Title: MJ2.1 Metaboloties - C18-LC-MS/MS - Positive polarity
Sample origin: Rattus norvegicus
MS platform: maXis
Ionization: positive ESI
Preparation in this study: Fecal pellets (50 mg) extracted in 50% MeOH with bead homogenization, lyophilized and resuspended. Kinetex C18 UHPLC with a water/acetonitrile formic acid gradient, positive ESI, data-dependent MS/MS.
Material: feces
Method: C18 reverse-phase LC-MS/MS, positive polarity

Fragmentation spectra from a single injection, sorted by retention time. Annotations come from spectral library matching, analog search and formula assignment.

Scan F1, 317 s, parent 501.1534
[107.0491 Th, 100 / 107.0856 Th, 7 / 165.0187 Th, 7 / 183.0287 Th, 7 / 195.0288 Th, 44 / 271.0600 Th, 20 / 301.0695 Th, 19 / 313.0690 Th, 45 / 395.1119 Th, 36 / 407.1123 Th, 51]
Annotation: C29H25O8+; most likely C29H24O8 as [M+H]+. No structure assigned.
Possible structures for C29H24O8 [M+H]+ (probability): gericudranin D, O=C1c2c(O)c(Cc3ccc(O)cc3)c(O)c(Cc3ccc(O)cc3)c2OC(c2ccc(O)cc2)C1O: 13% | other: 87%
Peak formulas, by exact mass: 107.0491 C7H7O+ | 107.0856 C8H11+ | 165.0187 C8H5O4+ | 183.0287 C8H7O5+ | 195.0288 C9H7O5+ | 271.0600 C15H11O5+ | 301.0695 C16H13O6+ | 313.0690 C17H13O6+ (C12H12O2 lost) | 395.1119 C22H19O7+ (C7H6O lost) | 407.1123 C23H19O7+ (C6H6O lost)

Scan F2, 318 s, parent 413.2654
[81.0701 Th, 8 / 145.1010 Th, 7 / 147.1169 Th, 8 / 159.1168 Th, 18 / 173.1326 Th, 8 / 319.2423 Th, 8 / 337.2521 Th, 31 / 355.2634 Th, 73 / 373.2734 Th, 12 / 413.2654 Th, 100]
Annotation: Composition C24H38NaO4+; not identified further. Likely class: Steroids and steroid derivatives.
Peak formulas, by exact mass: 81.0701 C6H9+ | 145.1010 C11H13+ | 147.1169 C11H15+ | 159.1168 C12H15+ | 173.1326 C13H17+ | 319.2423 C24H31+ (H7NaO4 lost) | 337.2521 C24H33O+ (H5NaO3 lost) | 355.2634 C24H35O2+ (H3NaO2 lost) | 373.2734 C24H37O3+ (HNaO lost) | 413.2654 C24H38NaO4+ precursor

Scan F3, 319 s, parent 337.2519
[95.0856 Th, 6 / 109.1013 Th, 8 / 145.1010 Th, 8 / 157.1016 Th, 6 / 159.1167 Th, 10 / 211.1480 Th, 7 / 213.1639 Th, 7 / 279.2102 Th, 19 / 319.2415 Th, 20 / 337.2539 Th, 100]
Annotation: Tentative composition C24H33O+.
Peak formulas, by exact mass: 95.0856 C7H11+ | 109.1013 C8H13+ | 145.1010 C11H13+ (C13H20O lost) | 157.1016 C12H13+ (C12H20O lost) | 159.1167 C12H15+ (C12H18O lost) | 211.1480 C16H19+ (C8H14O lost) | 213.1639 C16H21+ (C8H12O lost) | 279.2102 C21H27+ (C3H6O lost) | 319.2415 C24H31+ (H2O lost) | 337.2539 C24H33O+ precursor

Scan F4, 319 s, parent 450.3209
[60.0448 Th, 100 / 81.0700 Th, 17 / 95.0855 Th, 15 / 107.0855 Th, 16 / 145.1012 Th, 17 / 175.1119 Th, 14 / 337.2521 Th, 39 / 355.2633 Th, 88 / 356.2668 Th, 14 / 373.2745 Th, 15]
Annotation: Tentative composition C26H44NO5+.
Peak formulas, by exact mass: 81.0700 C6H9+ | 95.0855 C7H11+ | 107.0855 C8H11+ | 145.1012 C11H13+ | 175.1119 C12H15O+ | 337.2521 C24H33O+ (C2H11NO4 lost) | 355.2633 C24H35O2+ (C2H9NO3 lost) | 373.2745 C24H37O3+ (C2H7NO2 lost)

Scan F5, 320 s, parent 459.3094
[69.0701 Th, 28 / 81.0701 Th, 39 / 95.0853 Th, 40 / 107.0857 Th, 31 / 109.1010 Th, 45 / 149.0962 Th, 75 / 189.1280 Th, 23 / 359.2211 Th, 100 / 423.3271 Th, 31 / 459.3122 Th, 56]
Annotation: Tentative composition C28H43O5+.
Peak formulas, by exact mass: 69.0701 C5H9+ | 81.0701 C6H9+ | 95.0853 C7H11+ | 107.0857 C8H11+ | 109.1010 C8H13+ | 149.0962 C10H13O+ | 189.1280 C13H17O+ | 359.2211 C22H31O4+ (C6H12O lost) | 459.3122 C28H43O5+ precursor

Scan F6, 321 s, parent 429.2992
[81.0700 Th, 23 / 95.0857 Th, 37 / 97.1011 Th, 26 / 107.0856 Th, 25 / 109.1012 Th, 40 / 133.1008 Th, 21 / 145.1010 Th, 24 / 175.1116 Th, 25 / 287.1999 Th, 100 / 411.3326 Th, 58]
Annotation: Composition C27H41O4+; not identified further.
Peak formulas, by exact mass: 81.0700 C6H9+ | 95.0857 C7H11+ | 97.1011 C7H13+ | 107.0856 C8H11+ | 109.1012 C8H13+ | 133.1008 C10H13+ | 145.1010 C11H13+ | 175.1116 C12H15O+ | 287.1999 C19H27O2+ (C8H14O2 lost)

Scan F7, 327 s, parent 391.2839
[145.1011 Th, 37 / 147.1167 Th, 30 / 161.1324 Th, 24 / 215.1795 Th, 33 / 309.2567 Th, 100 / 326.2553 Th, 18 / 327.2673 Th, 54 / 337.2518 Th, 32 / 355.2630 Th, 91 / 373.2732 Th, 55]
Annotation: [M+H]+, C24H38O4, CC(CCC(=O)O)C1CCC2C3CCC4CC(O)CCC4(C)C3CC(=O)C12C, 12-Ketolithocholic acid [level 2].
Peak formulas, by exact mass: 145.1011 C11H13+ | 147.1167 C11H15+ | 161.1324 C12H17+ | 215.1795 C16H23+ (C8H16O4 lost) | 309.2567 C23H33+ (CH6O4 lost) | 327.2673 C23H35O+ (CH2O2 + H2O lost) | 337.2518 C24H33O+ (3 H2O lost) | 355.2630 C24H35O2+ (2 H2O lost) | 373.2732 C24H37O3+ (H2O lost)

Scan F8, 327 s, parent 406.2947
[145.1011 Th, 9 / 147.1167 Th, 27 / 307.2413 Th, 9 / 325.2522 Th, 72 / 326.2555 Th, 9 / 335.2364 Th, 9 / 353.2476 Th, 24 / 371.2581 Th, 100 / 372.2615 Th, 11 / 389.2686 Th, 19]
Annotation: Composition C24H40NO4+; not identified further.
Peak formulas, by exact mass: 145.1011 C11H13+ | 147.1167 C11H15+ | 307.2413 C23H31+ (CH9NO4 lost) | 325.2522 C23H33O+ (CH7NO3 lost) | 335.2364 C24H31O+ (H9NO3 lost) | 353.2476 C24H33O2+ (2 H2O + NH3 lost) | 371.2581 C24H35O3+ (H2O + NH3 lost) | 389.2686 C24H37O4+ (NH3 lost)

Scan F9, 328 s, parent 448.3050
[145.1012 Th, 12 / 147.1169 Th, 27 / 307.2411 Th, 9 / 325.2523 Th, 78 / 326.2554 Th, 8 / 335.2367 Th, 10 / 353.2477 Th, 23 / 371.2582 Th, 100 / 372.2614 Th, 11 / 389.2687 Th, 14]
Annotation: Level 3: related to the [M+NH4]+ ion of 6-acetyloxy-7-ethenyl-1,4a,7-trimethyl-3,4,4b,5,6,8,10,10a-octahydro-2H-phenanthrene-1-carboxylic acid, C=CC1(C)CC2=CCC3C(C)(C(=O)O)CCCC3(C)C2CC1OC(C)=O, with +C4H6O (+70.0419 Da). That gives C26H38O5 ([M+NH4]+). The formula is firmer than the structure.
Peak formulas, by exact mass: 145.1012 C11H13+ | 147.1169 C11H15+ | 325.2523 C23H33O+ (C3H9NO4 lost) | 353.2477 C24H33O2+ (C2H9NO3 lost) | 371.2582 C24H35O3+ (C2H7NO2 lost)

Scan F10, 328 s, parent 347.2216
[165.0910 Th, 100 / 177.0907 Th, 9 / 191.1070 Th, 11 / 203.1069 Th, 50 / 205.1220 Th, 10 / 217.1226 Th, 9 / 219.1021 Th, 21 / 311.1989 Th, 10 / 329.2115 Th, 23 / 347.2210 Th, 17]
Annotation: C21H31O4+; most likely C21H30O4 as [M+H]+. No structure assigned.
Possible structures for C21H30O4 [M+H]+ (probability): Cc1c(C)c2c(c(C)c1O)C=CC(C)(CCCC(C)CCC(=O)O)O2 (in silico): 13% | other: 87%
Peak formulas, by exact mass: 165.0910 C10H13O2+ (C11H18O2 lost) | 177.0907 C11H13O2+ (C10H18O2 lost) | 191.1070 C12H15O2+ (C9H16O2 lost) | 203.1069 C13H15O2+ (C8H16O2 lost) | 205.1220 C13H17O2+ (C8H14O2 lost) | 217.1226 C14H17O2+ (C7H14O2 lost) | 219.1021 C13H15O3+ (C8H16O lost) | 311.1989 C21H27O2+ (2 H2O lost) | 329.2115 C21H29O3+ (H2O lost) | 347.2210 C21H31O4+ precursor

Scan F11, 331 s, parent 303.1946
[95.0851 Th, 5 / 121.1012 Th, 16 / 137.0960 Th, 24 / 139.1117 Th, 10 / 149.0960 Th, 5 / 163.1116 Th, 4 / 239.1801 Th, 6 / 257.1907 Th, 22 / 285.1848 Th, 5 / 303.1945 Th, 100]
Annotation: Composition C19H27O3+; not identified further.
Peak formulas, by exact mass: 95.0851 C7H11+ | 121.1012 C9H13+ (C10H14O3 lost) | 137.0960 C9H13O+ (C10H14O2 lost) | 139.1117 C9H15O+ (C10H12O2 lost) | 149.0960 C10H13O+ (C9H14O2 lost) | 163.1116 C11H15O+ (C8H12O2 lost) | 239.1801 C18H23+ (CH2O2 + H2O lost) | 257.1907 C18H25O+ (CH2O2 lost) | 285.1848 C19H25O2+ (H2O lost) | 303.1945 C19H27O3+ precursor

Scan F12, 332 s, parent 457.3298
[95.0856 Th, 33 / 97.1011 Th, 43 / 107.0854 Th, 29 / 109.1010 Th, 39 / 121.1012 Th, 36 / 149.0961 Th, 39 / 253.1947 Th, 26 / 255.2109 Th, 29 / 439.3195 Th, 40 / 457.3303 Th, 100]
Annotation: Tentative composition C29H45O4+.
Peak formulas, by exact mass: 95.0856 C7H11+ | 97.1011 C7H13+ | 107.0854 C8H11+ | 109.1010 C8H13+ | 121.1012 C9H13+ | 149.0961 C10H13O+ | 253.1947 C19H25+ | 255.2109 C19H27+ | 439.3195 C29H43O3+ (H2O lost) | 457.3303 C29H45O4+ precursor
